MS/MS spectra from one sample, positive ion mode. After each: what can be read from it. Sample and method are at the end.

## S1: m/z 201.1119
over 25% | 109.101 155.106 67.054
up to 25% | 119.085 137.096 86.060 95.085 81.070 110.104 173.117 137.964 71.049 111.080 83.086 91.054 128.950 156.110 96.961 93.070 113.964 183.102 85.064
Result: Composition C10H17O4+; not identified further. Possibly formed in the source. RT 532 s.
Peaks:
  m/z 67.054 C5H7+
  m/z 71.049 C4H7O+
  m/z 81.070 C6H9+
  m/z 95.085 C7H11+
  m/z 109.101 C8H13+
  m/z 111.080 C7H11O+
  m/z 119.085 C9H11+
  m/z 137.096 C9H13O+
  m/z 155.106 C9H15O2+
  m/z 173.117 C9H17O3+

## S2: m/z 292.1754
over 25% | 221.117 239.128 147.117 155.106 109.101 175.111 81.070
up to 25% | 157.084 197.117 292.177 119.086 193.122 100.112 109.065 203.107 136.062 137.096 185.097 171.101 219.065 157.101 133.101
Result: Best ion formula, uncertain: C13H26NO6+. RT 533 s.
Peaks:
  m/z 81.070 C6H9+
  m/z 100.112 C6H14N+
  m/z 109.065 C7H9O+
  m/z 109.101 C8H13+
  m/z 119.086 C9H11+
  m/z 133.101 C10H13+
  m/z 137.096 C9H13O+
  m/z 147.117 C11H15+
  m/z 155.106 C9H15O2+
  m/z 157.101 C12H13+
  m/z 171.101 C9H15O3+
  m/z 175.111 C12H15O+
  m/z 193.122 C12H17O2+
  m/z 197.117 C11H17O3+
  m/z 203.107 C13H15O2+
  m/z 221.117 C13H17O3+
  m/z 239.128 C13H19O4+
  m/z 292.177 C13H26NO6+ (precursor)

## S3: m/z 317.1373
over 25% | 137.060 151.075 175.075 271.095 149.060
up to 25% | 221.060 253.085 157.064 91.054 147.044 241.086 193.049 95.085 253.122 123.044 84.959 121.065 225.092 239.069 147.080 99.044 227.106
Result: C18H21O5+; most likely C18H20O5 as [M+H]+. No structure assigned. RT 533 s.
Peaks:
  m/z 91.054 C7H7+
  m/z 95.085 C7H11+
  m/z 99.044 C5H7O2+
  m/z 121.065 C8H9O+
  m/z 123.044 C7H7O2+
  m/z 137.060 C8H9O2+
  m/z 147.044 C9H7O2+
  m/z 147.080 C10H11O+
  m/z 149.060 C9H9O2+
  m/z 151.075 C9H11O2+
  m/z 157.064 C11H9O+
  m/z 175.075 C11H11O2+
  m/z 193.049 C10H9O4+
  m/z 221.060 C15H9O2+
  m/z 227.106 C15H15O2+
  m/z 239.069 C15H11O3+
  m/z 241.086 C15H13O3+
  m/z 253.085 C16H13O3+
  m/z 253.122 C17H17O2+
  m/z 271.095 C16H15O4+

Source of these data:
Listed for the study as a whole: Bacteria, Fungi
Acquired on: Q Exactive Plus
Material: wood shavings extract
Method: reverse phase LC-MS/MS, Q Exactive Plus
Extract: 50% methanol soak
Dataset: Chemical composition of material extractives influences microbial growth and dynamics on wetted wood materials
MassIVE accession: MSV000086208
